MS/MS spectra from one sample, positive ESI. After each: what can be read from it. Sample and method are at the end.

{"title": 1, "precursor_mz": 1038.9415, "z": "1+", "peaks": [[315.2713, 8], [599.5036, 99, "C39H67O4+"], [625.5211, 9, "C41H69O4+"], [627.5367, 20, "C41H71O4+"], [653.5509, 36, "C43H73O4+"], [655.5641, 8, "C43H75O4+"], [687.6313, 5], [689.6451, 71, "C45H85O4+"], [715.6603, 21, "C47H87O4+"], [737.6421, 8], [739.6590, 43, "C49H87O4+"], [741.6769, 176, "C49H89O4+"], [743.6914, 15, "C49H91O4+"], [765.6774, 15, "C51H89O4+"], [1003.9080, 9, "C67H119O5+ loss of H2O + NH3"], [1005.8817, 6], [1021.9147, 131, "C67H121O6+ loss of NH3"], [1035.6498, 8], [1038.9429, 999, "precursor"]]}
Ion C67H124NO6+, likely [M+NH4]+ of C67H120O6; structure open. Likely class: Glycerolipids. Retention time: 11.4 min.

{"title": 2, "precursor_mz": 766.6886, "z": "1+", "peaks": [[95.0952, 5], [184.0743, 9], [211.2068, 8], [339.2962, 7], [467.3792, 59], [467.4116, 168, "C29H55O4+"], [468.4173, 32], [469.4054, 8], [469.4187, 14], [492.3787, 13], [492.4101, 25], [493.3866, 75], [493.4256, 221, "C31H57O4+"], [495.4468, 34], [520.4365, 8], [521.4562, 119, "C33H61O4+"], [523.4761, 16, "C33H63O4+"], [549.4856, 117], [575.6863, 6], [576.5024, 24], [576.5275, 9], [577.5168, 251], [577.5491, 21], [625.5251, 27], [749.6671, 10], [764.2249, 7], [766.6850, 999, "precursor"]]}
[M+NH4]+ of TG 44:1, C47H88O6 (rule-based lipid annotation). Retention time: 11.5 min.

{"title": 3, "precursor_mz": 788.6730, "z": "1+", "peaks": [[155.1453, 9], [163.1533, 8], [184.0750, 50], [245.2280, 20, "C18H29+"], [263.2374, 19, "C18H31O+"], [489.3911, 45], [489.4145, 11], [490.3959, 7], [491.4095, 367, "C31H55O4+"], [493.4221, 27], [505.4063, 7], [506.4026, 7], [515.4121, 8], [517.3972, 8], [517.4312, 13], [532.4083, 19], [545.4788, 8], [573.4870, 18, "C37H65O4+"], [577.5184, 14], [599.5053, 252, "C39H67O4+"], [601.5167, 73], [603.5400, 57], [615.5160, 8], [771.6116, 9], [771.6516, 118, "C49H87O6+ loss of NH3"], [786.1128, 9], [786.2038, 21], [788.6676, 999]]}
Level 3: TG 46:4 | C49H86O6 | [M+NH4]+. Retention time: 11.5 min.

{"title": 4, "precursor_mz": 974.9103, "z": "1+", "peaks": [[263.2387, 11], [561.4918, 11], [575.5054, 255, "C37H67O4+"], [589.5210, 33, "C38H69O4+"], [603.5364, 168, "C39H71O4+"], [617.5533, 7], [673.6134, 91, "C44H81O4+"], [675.6312, 174, "C44H83O4+"], [677.6459, 319, "C44H85O4+"], [687.6266, 35], [689.6470, 9], [701.6461, 261, "C46H85O4+"], [703.6601, 13, "C46H87O4+"], [715.6640, 14, "C47H87O4+"], [903.7421, 8], [957.8901, 11], [971.8231, 14], [974.9131, 999, "precursor"]]}
triacylglycerol; TG 59:2; C62H116O6; [M+NH4]+. Retention time: 11.5 min.

{"title": 5, "precursor_mz": 1000.9265, "z": "1+", "peaks": [[263.2373, 12], [601.5203, 416, "C39H69O4+"], [603.5378, 9], [615.5344, 11], [629.5521, 11], [673.6169, 10], [687.6328, 12], [701.6459, 429, "C46H85O4+"], [703.6612, 415, "C46H87O4+"], [965.8977, 11], [983.9003, 75, "C64H119O6+ loss of NH3"], [997.7428, 16], [1000.9279, 999, "precursor"]]}
[M+NH4]+ of TG 61:3, C64H118O6 (rule-based lipid annotation). Only the total of carbons and double bonds is known. Retention time: 11.5 min.

{"title": 6, "precursor_mz": 962.9125, "z": "1+", "peaks": [[549.4875, 62, "C35H65O4+"], [577.5191, 802, "C37H69O4+"], [605.5505, 146, "C39H73O4+"], [633.5781, 23], [661.6118, 165, "C43H81O4+"], [663.6284, 769, "C43H83O4+"], [689.6442, 828, "C45H85O4+"], [691.6594, 30], [717.6745, 53, "C47H89O4+"], [945.8806, 24], [959.8497, 31], [962.9095, 999, "precursor"]]}
[M+NH4]+ of TG 58:1, C61H116O6 (rule-based lipid annotation). Retention time: 11.5 min.

{"title": 7, "precursor_mz": 988.9289, "z": "1+", "peaks": [[265.2532, 27], [575.5037, 138, "C37H67O4+"], [577.5194, 114, "C37H69O4+"], [603.5344, 737, "C39H71O4+"], [605.5490, 51, "C39H73O4+"], [631.5648, 30], [661.6115, 22], [687.4565, 29], [687.6286, 233, "C45H83O4+"], [689.6437, 999, "C45H85O4+"], [691.6587, 248, "C45H87O4+"], [715.6600, 233, "C47H87O4+"], [717.6754, 43, "C47H89O4+"], [971.8991, 77, "C63H119O6+ loss of NH3"], [985.7830, 54], [988.9254, 981, "precursor"]]}
triacylglycerol; TG 60:2; C63H118O6; [M+NH4]+. Retention time: 11.5 min.

{"title": 8, "precursor_mz": 790.6918, "z": "1+", "peaks": [[184.0736, 6], [263.2379, 12, "C18H31O+"], [265.2537, 9], [491.4098, 250, "C31H55O4+"], [492.4124, 8], [493.3904, 49, "C30H53O5+"], [493.4251, 257, "C31H57O4+"], [495.4430, 10], [517.3912, 30], [517.4257, 29, "C33H57O4+"], [519.4426, 70, "C33H59O4+"], [545.4576, 22, "C35H61O4+"], [547.4731, 16, "C35H63O4+"], [573.4895, 68, "C37H65O4+"], [575.5040, 49, "C37H67O4+"], [600.5112, 7], [601.5187, 284, "C39H69O4+"], [603.5333, 20, "C39H71O4+"], [605.5495, 26, "C39H73O4+"], [755.6414, 13], [773.6613, 59], [790.6907, 999, "precursor"]]}
Lipid: TG 46:3 (C49H88O6, [M+NH4]+). Retention time: 11.6 min.

{"title": 9, "precursor_mz": 950.9130, "z": "1+", "peaks": [[297.2562, 24], [315.2708, 36, "C22H35O+"], [339.2883, 38], [537.4821, 42], [551.5036, 213, "C35H67O4+"], [565.5223, 60, "C36H69O4+"], [575.5146, 36], [579.5358, 80, "C37H71O4+"], [599.4941, 24], [601.5207, 349], [602.5203, 59], [603.5341, 298], [605.5436, 32], [617.5090, 35], [629.5458, 62], [649.5069, 36], [649.6118, 126, "C42H81O4+"], [651.5345, 358], [652.5423, 26], [653.5494, 250], [663.6258, 50], [677.5539, 21], [677.6449, 508, "C44H85O4+"], [691.6624, 24, "C45H87O4+"], [705.6754, 48, "C46H89O4+"], [881.7531, 27], [897.7513, 23], [915.7643, 28], [932.7170, 35], [932.7548, 45], [933.7906, 400], [947.7839, 45], [947.8421, 23], [950.9084, 999, "precursor"]]}
[M+NH4]+ of TG 57:0, C60H116O6 (rule-based lipid annotation). Retention time: 11.7 min.

{"title": 10, "precursor_mz": 1014.9407, "z": "1+", "peaks": [[263.2382, 7], [453.4302, 7], [573.4877, 8], [601.5207, 295, "C39H69O4+"], [603.5363, 6], [629.5508, 6], [713.6446, 6], [715.6617, 295, "C47H87O4+"], [717.6767, 288, "C47H89O4+"], [743.6957, 7], [797.7368, 6], [979.9119, 7], [997.9170, 46, "C65H121O6+ loss of NH3"], [1011.7308, 8], [1014.9442, 999, "precursor"]]}
[M+NH4]+ of TG 62:3, C65H120O6 (rule-based lipid annotation). Retention time: 11.7 min.

{"title": 11, "precursor_mz": 976.9277, "z": "1+", "peaks": [[549.4874, 10], [563.5021, 21, "C36H67O4+"], [577.5193, 271, "C37H69O4+"], [591.5344, 27, "C38H71O4+"], [605.5504, 63, "C39H73O4+"], [675.6276, 71, "C44H83O4+"], [677.6445, 324, "C44H85O4+"], [689.6440, 26, "C45H85O4+"], [703.6601, 296, "C46H87O4+"], [705.6755, 7], [717.6769, 14, "C47H89O4+"], [731.6909, 9], [959.8962, 8], [976.9278, 999, "precursor"]]}
triacylglycerol; TG 59:1; C62H118O6; [M+NH4]+. Retention time: 11.7 min.

{"title": 12, "precursor_mz": 870.7525, "z": "1+", "peaks": [[263.2375, 11], [549.4882, 18, "C35H65O4+"], [571.4720, 28, "C37H63O4+"], [573.4886, 399, "C37H65O4+"], [575.5018, 76, "C37H67O4+"], [576.5074, 10], [597.4874, 53, "C39H65O4+"], [599.5038, 233, "C39H67O4+"], [601.5215, 20, "C39H69O4+"], [614.4872, 23], [835.7197, 15], [852.7173, 23], [853.7285, 144, "C55H97O6+ loss of NH3"], [867.9917, 10], [870.7537, 999, "precursor"]]}
Lipid: TG 52:5 (C55H96O6, [M+NH4]+). Only the total of carbons and double bonds is known. Retention time: 11.7 min.

{"title": 13, "precursor_mz": 1028.9585, "z": "1+", "peaks": [[195.0375, 7], [263.2370, 6], [561.4883, 8], [575.5030, 9], [601.5200, 182, "C39H69O4+"], [603.5364, 9], [604.5408, 9], [615.5355, 13, "C40H71O4+"], [629.5522, 21, "C41H73O4+"], [701.6503, 15, "C46H85O4+"], [703.6602, 7], [715.6595, 10, "C47H87O4+"], [729.6771, 203, "C48H89O4+"], [731.6918, 236, "C48H91O4+"], [755.6921, 12, "C50H91O4+"], [769.7098, 9], [903.7369, 19], [993.9167, 6], [1011.9351, 38, "C66H123O6+ loss of NH3"], [1025.6938, 6], [1028.9594, 999, "precursor"]]}
Ion C66H126NO6+, likely [M+NH4]+ of C66H122O6; structure open. Likely class: Glycerolipids. Retention time: 11.8 min.

{"title": 14, "precursor_mz": 848.7698, "z": "1+", "peaks": [[547.4727, 45, "C35H63O4+"], [548.4778, 26], [549.4877, 421, "C35H65O4+"], [550.4924, 36], [551.5035, 462, "C35H67O4+"], [574.4907, 22], [575.5042, 999, "C37H67O4+"], [576.5080, 22], [577.5181, 219, "C37H69O4+"], [602.5239, 22], [603.5338, 183, "C39H71O4+"], [831.7436, 41, "C53H99O6+ loss of NH3"], [848.7690, 950, "precursor"]]}
triacylglycerol; TG 50:2; C53H98O6; [M+NH4]+. Only the total of carbons and double bonds is known. Retention time: 11.8 min.

{"title": 15, "precursor_mz": 990.9422, "z": "1+", "peaks": [[577.5201, 408, "C37H69O4+"], [605.5511, 346, "C39H73O4+"], [633.5815, 12], [661.6154, 12], [689.6451, 360, "C45H85O4+"], [691.6606, 559, "C45H87O4+"], [717.6763, 459, "C47H89O4+"], [745.7066, 11], [973.9175, 16], [987.8029, 20], [990.9427, 999, "precursor"]]}
[M+NH4]+ of TG 60:1, C63H120O6 (rule-based lipid annotation). Retention time: 11.8 min.

{"title": 16, "precursor_mz": 964.9264, "z": "1+", "peaks": [[239.2380, 9], [339.2915, 11], [453.3594, 11], [493.3825, 23], [519.4061, 12], [523.4736, 33], [551.5058, 159, "C35H67O4+"], [575.5041, 9], [577.5161, 22], [578.5205, 18], [579.5356, 105, "C37H71O4+"], [601.5152, 29], [603.5297, 25], [607.5695, 21, "C39H75O4+"], [629.4879, 9], [635.6008, 10], [663.6348, 115], [664.6335, 17], [665.6349, 19], [690.6543, 14], [691.6597, 370, "C45H87O4+"], [719.6907, 62, "C47H91O4+"], [747.7301, 21], [795.6055, 15], [811.6447, 10], [876.6704, 11], [879.7439, 267], [882.7627, 83], [895.7652, 10], [904.7499, 29], [906.7596, 40], [946.7617, 23], [961.6948, 14], [961.7422, 16], [963.4073, 18], [964.9268, 999, "precursor"]]}
triacylglycerol; TG 58:0; C61H118O6; [M+NH4]+. Retention time: 11.8 min.

{"title": 17, "precursor_mz": 1042.9725, "z": "1+", "peaks": [[263.2377, 6], [433.4405, 6], [547.4720, 18], [575.5038, 194, "C37H67O4+"], [577.5178, 7], [601.5186, 19, "C39H69O4+"], [603.5348, 99, "C39H71O4+"], [629.5499, 15, "C41H73O4+"], [631.5661, 7], [713.6407, 5], [715.6600, 13, "C47H87O4+"], [717.6761, 5], [741.6760, 32, "C49H89O4+"], [743.6920, 189, "C49H91O4+"], [745.7073, 228, "C49H93O4+"], [769.7074, 217, "C51H93O4+"], [771.7239, 33, "C51H95O4+"], [797.7396, 21, "C53H97O4+"], [1007.9418, 6], [1025.9442, 56, "C67H125O6+ loss of NH3"], [1039.6683, 14], [1042.9744, 999, "precursor"]]}
Tentative composition C67H128NO6+. Retention time: 11.9 min.

{"title": 18, "precursor_mz": 926.8157, "z": "1+", "peaks": [[289.2532, 6, "C20H33O+"], [315.2713, 8], [339.2921, 9, "C21H39O3+"], [576.5064, 10], [577.5181, 61, "C37H69O4+"], [578.5131, 10, "C36H68NO4+"], [579.5287, 13], [599.5048, 47, "C39H67O4+"], [601.5192, 58, "C39H69O4+"], [602.5198, 6], [603.5324, 42], [604.5386, 14], [605.5505, 48, "C39H73O4+"], [606.5487, 15, "C38H72NO4+"], [625.5212, 20, "C41H69O4+"], [626.5223, 13], [627.5364, 154, "C41H71O4+"], [628.5417, 10], [629.4811, 6, "C39H65O6+"], [629.5494, 132, "C41H73O4+"], [632.5626, 7, "C40H74NO4+"], [652.5397, 6], [653.5485, 54, "C43H73O4+"], [891.7781, 16, "C59H103O5+ loss of H2O + NH3"], [905.7542, 76], [908.7155, 6], [909.7887, 122, "C59H105O6+ loss of NH3"], [923.8406, 6], [923.8906, 6], [926.8141, 999, "precursor"]]}
Level 3: TG 56:5 | C59H104O6 | [M+NH4]+. Retention time: 11.9 min.

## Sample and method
Organism listed for the study: Homo sapiens/Rattus norvegicus
Study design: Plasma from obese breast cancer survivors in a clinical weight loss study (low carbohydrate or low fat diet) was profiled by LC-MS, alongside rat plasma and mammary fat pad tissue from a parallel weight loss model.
Method: QTOF positive mode
Project: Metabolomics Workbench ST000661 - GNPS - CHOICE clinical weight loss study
